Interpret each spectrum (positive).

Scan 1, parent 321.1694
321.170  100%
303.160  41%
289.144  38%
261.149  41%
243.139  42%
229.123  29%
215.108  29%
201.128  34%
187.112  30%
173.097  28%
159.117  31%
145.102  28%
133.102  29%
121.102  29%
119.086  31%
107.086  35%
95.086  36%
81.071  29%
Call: Ion formula C18H25O5+; adduct and structure open. It comes off at 577 s.
Annotated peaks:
m/z 81.071 C6H9+
m/z 95.086 C7H11+
m/z 107.086 C8H11+
m/z 119.086 C9H11+
m/z 159.117 C12H15+
m/z 173.097 C12H13O+
m/z 187.112 C13H15O+
m/z 201.128 C14H17O+
m/z 215.108 C14H15O2+
m/z 229.123 C15H17O2+
m/z 243.139 C16H19O2+
m/z 261.149 C16H21O3+
m/z 289.144 C17H21O4+
m/z 303.160 C18H23O4+
m/z 321.170 C18H25O5+ precursor

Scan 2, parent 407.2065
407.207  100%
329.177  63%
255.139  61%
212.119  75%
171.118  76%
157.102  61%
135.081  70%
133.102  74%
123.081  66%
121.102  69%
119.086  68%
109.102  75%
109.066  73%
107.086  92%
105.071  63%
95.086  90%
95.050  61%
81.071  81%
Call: Ion C22H31O7+, likely [M+H]+ of C22H30O7; structure open. It comes off at 575 s.
Annotated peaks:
m/z 81.071 C6H9+
m/z 95.050 C6H7O+
m/z 95.086 C7H11+
m/z 105.071 C8H9+
m/z 107.086 C8H11+
m/z 109.066 C7H9O+
m/z 109.102 C8H13+
m/z 119.086 C9H11+
m/z 157.102 C12H13+
m/z 171.118 C13H15+
m/z 255.139 C17H19O2+
m/z 329.177 C20H25O4+
m/z 407.207 C22H31O7+ precursor

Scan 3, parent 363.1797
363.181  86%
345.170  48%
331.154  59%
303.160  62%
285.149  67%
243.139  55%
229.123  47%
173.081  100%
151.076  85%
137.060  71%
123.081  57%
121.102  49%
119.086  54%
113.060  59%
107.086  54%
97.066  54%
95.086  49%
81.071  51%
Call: Ion formula C20H27O6+; adduct and structure open. It comes off at 576 s.
Annotated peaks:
m/z 81.071 C6H9+
m/z 95.086 C7H11+
m/z 97.066 C6H9O+
m/z 107.086 C8H11+
m/z 113.060 C6H9O2+
m/z 119.086 C9H11+
m/z 137.060 C8H9O2+
m/z 151.076 C9H11O2+
m/z 173.081 C8H13O4+
m/z 229.123 C15H17O2+
m/z 243.139 C16H19O2+
m/z 285.149 C18H21O3+
m/z 303.160 C18H23O4+
m/z 331.154 C19H23O5+
m/z 345.170 C20H25O5+
m/z 363.181 C20H27O6+ precursor

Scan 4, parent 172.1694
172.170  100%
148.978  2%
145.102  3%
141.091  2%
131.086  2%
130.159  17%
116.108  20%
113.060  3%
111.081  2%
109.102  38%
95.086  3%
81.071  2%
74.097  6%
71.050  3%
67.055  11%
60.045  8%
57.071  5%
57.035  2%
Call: Ion C10H22NO+, likely [M+H]+ of C10H21NO; structure open. It comes off at 575 s.
Structure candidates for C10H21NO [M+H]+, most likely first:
N,N-Dibutylacetamide, CCCCN(CCCC)C(C)=O: 0.10
not listed: 0.90
Annotated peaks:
m/z 57.035 C3H5O+
m/z 57.071 C4H9+
m/z 60.045 C2H6NO+
m/z 67.055 C5H7+
m/z 71.050 C4H7O+
m/z 74.097 C4H12N+
m/z 81.071 C6H9+
m/z 95.086 C7H11+
m/z 109.102 C8H13+
m/z 116.108 C6H14NO+
m/z 130.159 C8H20N+
m/z 172.170 C10H22NO+ precursor

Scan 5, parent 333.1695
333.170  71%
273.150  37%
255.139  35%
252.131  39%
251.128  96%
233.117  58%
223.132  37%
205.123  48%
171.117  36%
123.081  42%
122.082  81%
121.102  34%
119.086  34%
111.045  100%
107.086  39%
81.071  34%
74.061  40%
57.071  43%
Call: Ion formula C19H25O5+; adduct and structure open. It comes off at 574 s.
Annotated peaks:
m/z 57.071 C4H9+
m/z 81.071 C6H9+
m/z 107.086 C8H11+
m/z 111.045 C6H7O2+
m/z 119.086 C9H11+
m/z 171.117 C13H15+
m/z 205.123 C13H17O2+
m/z 233.117 C14H17O3+
m/z 255.139 C17H19O2+
m/z 273.150 C17H21O3+
m/z 333.170 C19H25O5+ precursor

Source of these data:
Listed for the study as a whole: Synechococcus, environmental samples
Mass spectrometer: Q Exactive
This injection: method: Pos mode, MS2; material: marine DOM
Project: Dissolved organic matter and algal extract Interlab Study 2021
